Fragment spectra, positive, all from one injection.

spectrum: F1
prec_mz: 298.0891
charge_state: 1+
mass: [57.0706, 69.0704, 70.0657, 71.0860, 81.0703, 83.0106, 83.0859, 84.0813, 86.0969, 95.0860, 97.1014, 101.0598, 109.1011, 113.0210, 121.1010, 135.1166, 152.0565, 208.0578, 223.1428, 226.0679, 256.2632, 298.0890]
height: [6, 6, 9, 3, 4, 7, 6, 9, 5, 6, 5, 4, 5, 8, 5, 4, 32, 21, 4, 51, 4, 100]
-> Ion C11H17NNaO7+, likely [M+Na]+ of C11H17NO7; structure open. Observed at 5.8 min.
Peak formulas, by exact mass: m/z 57.0706 C4H9+; m/z 69.0704 C5H9+; m/z 70.0657 C4H8N+; m/z 71.0860 C5H11+; m/z 81.0703 C6H9+; m/z 83.0106 C2H4NaO2+; m/z 83.0859 C6H11+; m/z 84.0813 C5H10N+; m/z 86.0969 C5H12N+; m/z 95.0860 C7H11+; m/z 97.1014 C7H13+; m/z 101.0598 C5H9O2+; m/z 109.1011 C8H13+; m/z 113.0210 C3H6NaO3+; m/z 121.1010 C9H13+; m/z 208.0578 C8H11NNaO4+ loss of C3H6O3; m/z 226.0679 C8H13NNaO5+ loss of C3H4O2; m/z 298.0890 C11H17NNaO7+ (precursor)
Candidates for C11H17NO7 [M+Na]+, with the chance of each: CC(O)=NC1C2OCC(O2)C(O)C1OC(C)C(=O)O, p=0.36; CC(=O)NC1C2COC(O2)C(O)C1OC(C)C(=O)O, p=0.09; C=CC(=O)OC(C(C=O)NC(C)=O)C(O)C(O)CO, p=0.07; other, p=0.48

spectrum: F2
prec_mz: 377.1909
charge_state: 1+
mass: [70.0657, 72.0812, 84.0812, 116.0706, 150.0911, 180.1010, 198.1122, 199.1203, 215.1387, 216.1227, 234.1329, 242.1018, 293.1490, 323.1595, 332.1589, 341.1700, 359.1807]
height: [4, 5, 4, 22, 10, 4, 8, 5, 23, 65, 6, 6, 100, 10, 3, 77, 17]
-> Ion C16H29N2O8+, likely [M+H]+ of C16H28N2O8; structure open. Observed at 5.8 min.
Peak formulas, by exact mass: m/z 72.0812 C4H10N+; m/z 116.0706 C5H10NO2+; m/z 150.0911 C9H12NO+; m/z 198.1122 C10H16NO3+; m/z 215.1387 C10H19N2O3+; m/z 216.1227 C10H18NO4+; m/z 234.1329 C10H20NO5+; m/z 242.1018 C11H16NO5+; m/z 293.1490 C15H21N2O4+ loss of CH8O4; m/z 323.1595 C16H23N2O5+ loss of 3 H2O; m/z 341.1700 C16H25N2O6+ loss of 2 H2O; m/z 359.1807 C16H27N2O7+ loss of H2O
Candidates for C16H28N2O8 [M+H]+, with the chance of each: CC(C)C(NCC(=O)C(O)C(O)C(O)CO)C(=O)N1CCCC1C(=O)O (in silico), p=0.09; CC(C)C(NCC1(O)OC(CO)C(O)C1O)C(=O)N1CCCC1C(=O)O (in silico), p=0.05; other, p=0.86

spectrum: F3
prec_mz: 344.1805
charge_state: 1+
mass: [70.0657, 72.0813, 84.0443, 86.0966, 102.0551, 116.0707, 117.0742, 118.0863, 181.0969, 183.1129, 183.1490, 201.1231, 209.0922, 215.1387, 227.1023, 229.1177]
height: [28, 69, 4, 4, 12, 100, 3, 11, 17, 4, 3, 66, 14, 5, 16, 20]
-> Ion C15H26N3O6+, likely [M+H]+ of C15H25N3O6; structure open. Likely class: Carboxylic acids and derivatives. Observed at 5.9 min.
Peak formulas, by exact mass: m/z 70.0657 C4H8N+; m/z 72.0813 C4H10N+; m/z 84.0443 C4H6NO+; m/z 102.0551 C4H8NO2+; m/z 116.0707 C5H10NO2+; m/z 118.0863 C5H12NO2+; m/z 181.0969 C9H13N2O2+; m/z 183.1129 C9H15N2O2+; m/z 201.1231 C9H17N2O3+; m/z 209.0922 C10H13N2O3+; m/z 215.1387 C10H19N2O3+; m/z 227.1023 C10H15N2O4+; m/z 229.1177 C10H17N2O4+
Candidates for C15H25N3O6 [M+H]+, with the chance of each: Val-Glu-Pro, CC(C)C(N)C(=O)NC(CCC(=O)O)C(=O)N1CCCC1C(=O)O, p=0.38; Glu-Val-Pro, CC(C)C(NC(=O)C(N)CCC(=O)O)C(=O)N1CCCC1C(=O)O, p=0.11; other, p=0.51

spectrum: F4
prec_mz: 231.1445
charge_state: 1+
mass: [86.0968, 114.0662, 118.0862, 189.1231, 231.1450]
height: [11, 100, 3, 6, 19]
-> Ion C9H19N4O3+, likely [M+H]+ of C9H18N4O3; structure open. Likely class: Carboxylic acids and derivatives. Observed at 5.7 min.
Peak formulas, by exact mass: m/z 86.0968 C5H12N+; m/z 114.0662 C4H8N3O+; m/z 189.1231 C8H17N2O3+ loss of CH2N2; m/z 231.1450 C9H19N4O3+ (precursor)
Candidates for C9H18N4O3 [M+H]+, with the chance of each: CC(C)C(NC(=O)CN(C)C(=N)N)C(=O)O, p=0.36; CC(NC(=N)N)C(=O)NC(C(=O)O)C(C)C (in silico), p=0.10; other, p=0.54

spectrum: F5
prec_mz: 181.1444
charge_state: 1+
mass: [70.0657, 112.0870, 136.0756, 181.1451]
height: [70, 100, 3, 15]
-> Ion formula C9H17N4+; adduct and structure open. Observed at 5.9 min.
Peak formulas, by exact mass: m/z 70.0657 C4H8N+; m/z 112.0870 C5H10N3+ loss of C4H7N; m/z 181.1451 C9H17N4+ (precursor)

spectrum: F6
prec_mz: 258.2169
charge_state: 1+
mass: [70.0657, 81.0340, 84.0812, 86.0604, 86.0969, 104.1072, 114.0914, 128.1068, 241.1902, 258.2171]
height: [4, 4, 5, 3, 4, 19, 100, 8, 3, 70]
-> Ion C13H28N3O2+, likely [M+H]+ of C13H27N3O2; structure open. Observed at 5.8 min.
Peak formulas, by exact mass: m/z 70.0657 C4H8N+; m/z 81.0340 C5H5O+; m/z 84.0812 C5H10N+; m/z 86.0969 C5H12N+; m/z 104.1072 C5H14NO+; m/z 114.0914 C6H12NO+; m/z 128.1068 C7H14NO+; m/z 258.2171 C13H28N3O2+ (precursor)
Candidates for C13H27N3O2 [M+H]+, with the chance of each: N-[4-[3-(propanoylamino)propylamino]butyl]propanamide, CCC(=O)NCCCCNCCCNC(=O)CC, p=0.26; other, p=0.74

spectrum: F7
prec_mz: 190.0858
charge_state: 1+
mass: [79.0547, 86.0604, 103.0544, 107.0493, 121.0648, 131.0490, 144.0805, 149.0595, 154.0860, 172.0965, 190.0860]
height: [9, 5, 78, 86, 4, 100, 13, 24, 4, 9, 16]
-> Ion formula C11H12NO2+; adduct and structure open. Observed at 5.8 min.
Peak formulas, by exact mass: m/z 79.0547 C6H7+; m/z 86.0604 C4H8NO+; m/z 103.0544 C8H7+ loss of C3H5NO2; m/z 107.0493 C7H7O+ loss of C4H5NO; m/z 131.0490 C9H7O+ loss of C2H5NO; m/z 144.0805 C10H10N+ loss of CH2O2; m/z 149.0595 C9H9O2+ loss of C2H3N; m/z 190.0860 C11H12NO2+ (precursor)

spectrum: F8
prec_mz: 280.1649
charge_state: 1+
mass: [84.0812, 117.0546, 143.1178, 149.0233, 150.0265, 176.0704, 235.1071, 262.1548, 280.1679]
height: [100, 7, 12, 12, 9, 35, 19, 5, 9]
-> Ion formula C14H22N3O3+; adduct and structure open. Observed at 5.9 min.
Peak formulas, by exact mass: m/z 84.0812 C5H10N+; m/z 117.0546 C5H9O3+; m/z 143.1178 C7H15N2O+; m/z 149.0233 C8H5O3+; m/z 176.0704 C10H10NO2+; m/z 235.1071 C12H15N2O3+ loss of C2H7N; m/z 262.1548 C14H20N3O2+ loss of H2O; m/z 280.1679 C14H22N3O3+ (precursor)

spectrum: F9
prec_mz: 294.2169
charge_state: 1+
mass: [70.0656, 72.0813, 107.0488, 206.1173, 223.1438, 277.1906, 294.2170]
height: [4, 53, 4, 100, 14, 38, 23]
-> Ion formula C16H28N3O2+; adduct and structure open. Likely class: Phenols. Observed at 5.8 min.
Peak formulas, by exact mass: m/z 72.0813 C4H10N+; m/z 206.1173 C12H16NO2+ loss of C4H12N2; m/z 223.1438 C12H19N2O2+ loss of C4H9N; m/z 277.1906 C16H25N2O2+ loss of NH3; m/z 294.2170 C16H28N3O2+ (precursor)

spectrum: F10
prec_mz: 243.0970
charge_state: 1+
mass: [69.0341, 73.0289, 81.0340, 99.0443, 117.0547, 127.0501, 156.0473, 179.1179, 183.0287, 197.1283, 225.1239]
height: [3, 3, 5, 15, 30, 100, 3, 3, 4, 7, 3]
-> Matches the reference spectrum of Thymidine. Formula C10H14N2O5, ion [M+H]+, structure c1c(C)c(=O)[nH]c(=O)n1C1CC(O)C(CO)O1. Observed at 5.8 min.
Peak formulas, by exact mass: m/z 69.0341 C4H5O+; m/z 73.0289 C3H5O2+; m/z 81.0340 C5H5O+; m/z 99.0443 C5H7O2+; m/z 117.0547 C5H9O3+ (*C1CC(O)C(CO)O1); m/z 127.0501 C5H7N2O2+ (*n1cc(C)c(=O)[nH]c1=O)

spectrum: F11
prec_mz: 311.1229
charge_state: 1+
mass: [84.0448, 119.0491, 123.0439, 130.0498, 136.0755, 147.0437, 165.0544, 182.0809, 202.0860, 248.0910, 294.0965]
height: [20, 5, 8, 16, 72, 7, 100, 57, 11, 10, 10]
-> Glutamyltyrosine, C14H18N2O6, [M+H]+, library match (level 2). SMILES NC(CCC(=O)NC(Cc1ccc(O)cc1)C(=O)O)C(=O)O. Class: Carboxylic acids and derivatives. Observed at 5.9 min.
Peak formulas, by exact mass: m/z 84.0448 C4H6NO+; m/z 119.0491 C8H7O+; m/z 123.0439 C7H7O2+; m/z 130.0498 C5H8NO3+ (*C(=O)CCC(N)C(=O)O); m/z 136.0755 C8H10NO+ tyrosine immonium; m/z 147.0437 C9H7O2+; m/z 165.0544 C9H9O3+ (*C(Cc1ccc(O)cc1)C(=O)O); m/z 182.0809 C9H12NO3+ (*NC(Cc1ccc(O)cc1)C(=O)O); m/z 202.0860 C12H12NO2+; m/z 248.0910 C13H14NO4+ loss of CH5NO2; m/z 294.0965 C14H16NO6+ loss of NH3

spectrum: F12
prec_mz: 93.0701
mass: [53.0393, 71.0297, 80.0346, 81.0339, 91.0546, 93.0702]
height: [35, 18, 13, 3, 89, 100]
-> No annotation. Observed at 5.8 min.

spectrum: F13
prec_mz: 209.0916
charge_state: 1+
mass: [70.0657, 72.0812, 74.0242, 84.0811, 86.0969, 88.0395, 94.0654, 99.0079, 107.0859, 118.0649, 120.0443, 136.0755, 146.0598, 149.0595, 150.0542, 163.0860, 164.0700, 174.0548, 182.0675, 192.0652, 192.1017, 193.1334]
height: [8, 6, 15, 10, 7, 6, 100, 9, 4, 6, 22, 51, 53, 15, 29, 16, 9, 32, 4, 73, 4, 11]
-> [M+H]+, C10H12N2O3, Nc1ccccc1C(=O)CC(N)C(=O)O, Kynurenine [level 2]. Observed at 5.8 min.
Peak formulas, by exact mass: m/z 74.0242 C2H4NO2+; m/z 88.0395 C3H6NO2+; m/z 94.0654 C6H8N+ (*c1ccccc1N); m/z 99.0079 C4H3O3+; m/z 118.0649 C8H8N+ loss of C2H5NO3; m/z 120.0443 C7H6NO+ (*C(=O)c1ccccc1N); m/z 136.0755 C8H10NO+ (*CC(=O)c1ccccc1N); m/z 146.0598 C9H8NO+ loss of CH5NO2; m/z 150.0542 C8H8NO2+ loss of C2H5NO; m/z 163.0860 C9H11N2O+ loss of CH2O2; m/z 164.0700 C9H10NO2+ loss of CH3NO; m/z 174.0548 C10H8NO2+ loss of H2O + NH3; m/z 192.0652 C10H10NO3+ loss of NH3

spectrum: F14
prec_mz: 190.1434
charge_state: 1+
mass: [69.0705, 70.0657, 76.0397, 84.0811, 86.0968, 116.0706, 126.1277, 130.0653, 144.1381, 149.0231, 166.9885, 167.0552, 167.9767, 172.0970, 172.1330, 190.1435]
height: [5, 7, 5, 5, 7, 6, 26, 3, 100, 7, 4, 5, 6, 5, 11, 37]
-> Ion C9H20NO3+, likely [M+H]+ of C9H19NO3; structure open. Observed at 5.8 min.
Peak formulas, by exact mass: m/z 69.0705 C5H9+; m/z 70.0657 C4H8N+; m/z 76.0397 C2H6NO2+; m/z 84.0811 C5H10N+; m/z 86.0968 C5H12N+; m/z 116.0706 C5H10NO2+ loss of C4H10O; m/z 126.1277 C8H16N+ loss of CH2O2 + H2O; m/z 144.1381 C8H18NO+ loss of CH2O2; m/z 172.1330 C9H18NO2+ loss of H2O; m/z 190.1435 C9H20NO3+ (precursor)
Candidates for C9H19NO3 [M+H]+, with the chance of each: 2-(2-hydroxypropylamino)-3-methylpentanoic acid, CCC(C)C(NCC(C)O)C(=O)O, p=0.19; 2-(2-hydroxypropylamino)hexanoic acid, CCCCC(NCC(C)O)C(=O)O, p=0.13; 2-(2-hydroxypropylamino)-4-methylpentanoic acid, CC(C)CC(NCC(C)O)C(=O)O, p=0.04; other, p=0.64

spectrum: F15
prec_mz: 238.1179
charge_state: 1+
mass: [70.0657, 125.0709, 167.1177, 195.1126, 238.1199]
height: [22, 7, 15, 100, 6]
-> Ion formula C11H16N3O3+; adduct and structure open. Observed at 5.8 min.
Peak formulas, by exact mass: m/z 70.0657 C4H8N+; m/z 125.0709 C6H9N2O+; m/z 167.1177 C9H15N2O+ loss of C2HNO2; m/z 195.1126 C10H15N2O2+ loss of HNCO; m/z 238.1199 C11H16N3O3+ (precursor)

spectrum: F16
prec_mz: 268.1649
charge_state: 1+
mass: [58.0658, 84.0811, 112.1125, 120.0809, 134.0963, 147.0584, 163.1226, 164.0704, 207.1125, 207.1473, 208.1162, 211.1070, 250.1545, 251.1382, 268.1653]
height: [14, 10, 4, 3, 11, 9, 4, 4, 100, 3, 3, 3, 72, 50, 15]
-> Ion formula C13H22N3O3+; adduct and structure open. Observed at 5.9 min.
Peak formulas, by exact mass: m/z 58.0658 C3H8N+; m/z 84.0811 C5H10N+; m/z 134.0963 C9H12N+; m/z 163.1226 C10H15N2+; m/z 164.0704 C9H10NO2+; m/z 207.1125 C11H15N2O2+ loss of C2H7NO; m/z 250.1545 C13H20N3O2+ loss of H2O; m/z 251.1382 C13H19N2O3+ loss of NH3; m/z 268.1653 C13H22N3O3+ (precursor)

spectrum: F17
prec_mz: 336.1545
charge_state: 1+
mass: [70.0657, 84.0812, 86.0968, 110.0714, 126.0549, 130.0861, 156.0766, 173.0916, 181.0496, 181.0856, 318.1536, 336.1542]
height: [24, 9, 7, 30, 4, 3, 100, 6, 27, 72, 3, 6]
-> Ion C16H22N3O5+, likely [M+H]+ of C16H21N3O5; structure open. Likely class: Carboxylic acids and derivatives. Observed at 5.9 min.
Peak formulas, by exact mass: m/z 70.0657 C4H8N+; m/z 84.0812 C5H10N+; m/z 86.0968 C5H12N+; m/z 110.0714 C5H8N3+; m/z 156.0766 C6H10N3O2+; m/z 173.0916 C7H13N2O3+; m/z 181.0496 C9H9O4+; m/z 181.0856 C10H13O3+; m/z 336.1542 C16H22N3O5+ (precursor)
Candidates for C16H21N3O5 [M+H]+, with the chance of each: COc1cc(C(C)NC(Cc2cnc[nH]2)C(=O)O)cc(OC)c1O (in silico), p=0.15; other, p=0.85

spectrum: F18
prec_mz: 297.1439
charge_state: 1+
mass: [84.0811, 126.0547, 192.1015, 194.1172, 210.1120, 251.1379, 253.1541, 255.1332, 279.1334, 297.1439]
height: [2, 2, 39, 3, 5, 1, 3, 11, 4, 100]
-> Ion formula C14H21N2O5+; adduct and structure open. This ion alone may not settle the call. Observed at 6.0 min.
Peak formulas, by exact mass: m/z 126.0547 C6H8NO2+; m/z 192.1015 C11H14NO2+; m/z 194.1172 C11H16NO2+; m/z 210.1120 C11H16NO3+ loss of C3H5NO2; m/z 253.1541 C13H21N2O3+ loss of CO2; m/z 255.1332 C12H19N2O4+ loss of C2H2O; m/z 279.1334 C14H19N2O4+ loss of H2O; m/z 297.1439 C14H21N2O5+ (precursor)

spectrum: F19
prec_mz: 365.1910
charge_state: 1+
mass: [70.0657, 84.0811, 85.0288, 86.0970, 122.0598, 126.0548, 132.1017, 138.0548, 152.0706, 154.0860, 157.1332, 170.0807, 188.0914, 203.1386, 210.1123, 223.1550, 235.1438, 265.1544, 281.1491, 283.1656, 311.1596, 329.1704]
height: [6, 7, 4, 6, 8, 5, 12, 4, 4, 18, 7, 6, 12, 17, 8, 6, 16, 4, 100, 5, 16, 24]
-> Ion formula probably C15H29N2O8+. Observed at 5.9 min.
Peak formulas, by exact mass: m/z 70.0657 C4H8N+; m/z 84.0811 C5H10N+; m/z 86.0970 C5H12N+; m/z 122.0598 C7H8NO+; m/z 126.0548 C6H8NO2+; m/z 132.1017 C6H14NO2+; m/z 138.0548 C7H8NO2+; m/z 152.0706 C8H10NO2+; m/z 154.0860 C8H12NO2+; m/z 157.1332 C8H17N2O+; m/z 170.0807 C8H12NO3+; m/z 188.0914 C8H14NO4+; m/z 203.1386 C9H19N2O3+; m/z 235.1438 C13H19N2O2+; m/z 265.1544 C14H21N2O3+; m/z 281.1491 C14H21N2O4+ loss of CH8O4; m/z 283.1656 C14H23N2O4+ loss of CH6O4; m/z 311.1596 C15H23N2O5+ loss of 3 H2O; m/z 329.1704 C15H25N2O6+ loss of 2 H2O

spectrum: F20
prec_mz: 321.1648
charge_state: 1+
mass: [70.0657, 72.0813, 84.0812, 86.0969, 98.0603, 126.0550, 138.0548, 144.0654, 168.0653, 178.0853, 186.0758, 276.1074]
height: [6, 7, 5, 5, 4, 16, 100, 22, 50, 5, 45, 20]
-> Ion formula C13H25N2O7+; adduct and structure open. Likely class: Organooxygen compounds. Observed at 5.8 min.
Peak formulas, by exact mass: m/z 70.0657 C4H8N+; m/z 72.0813 C4H10N+; m/z 84.0812 C5H10N+; m/z 86.0969 C5H12N+; m/z 126.0550 C6H8NO2+; m/z 138.0548 C7H8NO2+; m/z 144.0654 C6H10NO3+; m/z 168.0653 C8H10NO3+; m/z 178.0853 C10H12NO2+; m/z 186.0758 C8H12NO4+; m/z 276.1074 C11H18NO7+ loss of C2H7N

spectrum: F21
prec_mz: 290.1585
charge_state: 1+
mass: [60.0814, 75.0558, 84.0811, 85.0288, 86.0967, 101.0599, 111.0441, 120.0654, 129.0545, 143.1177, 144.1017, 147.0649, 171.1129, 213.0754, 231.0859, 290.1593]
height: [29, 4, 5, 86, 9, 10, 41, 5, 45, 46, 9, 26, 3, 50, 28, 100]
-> acylcarnitine; CAR 6:1;O2; C13H23NO6; [M+H]+. Observed at 5.9 min.
Peak formulas, by exact mass: m/z 60.0814 C3H10N+; m/z 84.0811 C5H10N+; m/z 85.0288 C4H5O2+; m/z 86.0967 C5H12N+; m/z 101.0599 C5H9O2+; m/z 111.0441 C6H7O2+; m/z 120.0654 C4H10NO3+; m/z 129.0545 C6H9O3+; m/z 144.1017 C7H14NO2+; m/z 147.0649 C6H11O4+; m/z 213.0754 C10H13O5+ loss of C3H11NO; m/z 231.0859 C10H15O6+ loss of C3H9N; m/z 290.1593 C13H24NO6+ (precursor)

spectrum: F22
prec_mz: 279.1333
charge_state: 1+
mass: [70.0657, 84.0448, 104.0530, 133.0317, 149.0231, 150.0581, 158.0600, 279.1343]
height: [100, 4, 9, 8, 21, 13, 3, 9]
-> Ion C14H19N2O4+, likely [M+H]+ of C14H18N2O4; structure open. Likely class: Carboxylic acids and derivatives. Observed at 5.8 min.
Peak formulas, by exact mass: m/z 70.0657 C4H8N+; m/z 149.0231 C8H5O3+; m/z 279.1343 C14H19N2O4+ (precursor)
Candidates for C14H18N2O4 [M+H]+, with the chance of each: prolyltyrosine, O=C(O)C(Cc1ccc(O)cc1)NC(=O)C1CCCN1, p=0.49; O=CN(C1CCCN1)C(Cc1ccc(O)cc1)C(=O)O, p=0.03; other, p=0.48

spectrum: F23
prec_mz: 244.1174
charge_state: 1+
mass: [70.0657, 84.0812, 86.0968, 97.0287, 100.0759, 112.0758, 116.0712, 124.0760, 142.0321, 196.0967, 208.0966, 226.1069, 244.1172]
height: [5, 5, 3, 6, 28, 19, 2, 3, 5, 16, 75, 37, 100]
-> Ion formula C11H18NO5+; adduct and structure open. Likely class: Organooxygen compounds. Observed at 5.8 min.
Peak formulas, by exact mass: m/z 70.0657 C4H8N+; m/z 84.0812 C5H10N+; m/z 86.0968 C5H12N+; m/z 97.0287 C5H5O2+; m/z 100.0759 C5H10NO+; m/z 112.0758 C6H10NO+; m/z 196.0967 C10H14NO3+ loss of CH4O2; m/z 208.0966 C11H14NO3+ loss of 2 H2O; m/z 226.1069 C11H16NO4+ loss of H2O; m/z 244.1172 C11H18NO5+ (precursor)
Candidates for C11H19NO6 [M+H-H2O]+, with the chance of each: O=C1CCCCN1CC1(O)OC(CO)C(O)C1O (in silico), p=0.09; O=C1CCCCN1CC1(O)OCC(O)C(O)C1O (in silico), p=0.04; other, p=0.87

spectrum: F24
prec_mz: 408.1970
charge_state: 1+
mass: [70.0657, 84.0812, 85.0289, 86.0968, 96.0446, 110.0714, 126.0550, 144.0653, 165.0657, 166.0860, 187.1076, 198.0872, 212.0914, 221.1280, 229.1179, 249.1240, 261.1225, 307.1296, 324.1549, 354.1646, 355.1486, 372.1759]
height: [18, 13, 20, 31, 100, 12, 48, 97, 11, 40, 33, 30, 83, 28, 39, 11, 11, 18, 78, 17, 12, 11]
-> Ion C16H30N3O9+, likely [M+H]+ of C16H29N3O9; structure open. Observed at 5.9 min.
Peak formulas, by exact mass: m/z 70.0657 C4H8N+; m/z 84.0812 C5H10N+; m/z 85.0289 C4H5O2+; m/z 86.0968 C5H12N+; m/z 96.0446 C5H6NO+; m/z 110.0714 C5H8N3+; m/z 126.0550 C6H8NO2+; m/z 144.0653 C6H10NO3+; m/z 165.0657 C8H9N2O2+; m/z 166.0860 C9H12NO2+; m/z 187.1076 C8H15N2O3+; m/z 198.0872 C8H12N3O3+; m/z 212.0914 C10H14NO4+; m/z 221.1280 C12H17N2O2+; m/z 229.1179 C10H17N2O4+; m/z 249.1240 C13H17N2O3+; m/z 261.1225 C14H17N2O3+; m/z 307.1296 C15H19N2O5+; m/z 324.1549 C15H22N3O5+ loss of CH8O4; m/z 354.1646 C16H24N3O6+ loss of 3 H2O; m/z 372.1759 C16H26N3O7+ loss of 2 H2O

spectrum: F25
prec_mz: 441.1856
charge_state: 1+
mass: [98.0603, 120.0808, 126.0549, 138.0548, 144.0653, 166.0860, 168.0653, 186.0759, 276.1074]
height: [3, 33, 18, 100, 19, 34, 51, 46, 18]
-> Ion C20H29N2O9+, likely [M+H]+ of C20H28N2O9; structure open. Observed at 5.8 min.
Peak formulas, by exact mass: m/z 120.0808 C8H10N+; m/z 126.0549 C6H8NO2+; m/z 138.0548 C7H8NO2+; m/z 144.0653 C6H10NO3+; m/z 166.0860 C9H12NO2+; m/z 168.0653 C8H10NO3+; m/z 186.0759 C8H12NO4+; m/z 276.1074 C11H18NO7+

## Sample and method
Species: Mus musculus
Treatment: high-fat diet
Project: The effect of Hyperoside in High-fat Fed mus on Metabolism
Tags: hyperin, intestinal flora, transcriptomics, metabolomics
MassIVE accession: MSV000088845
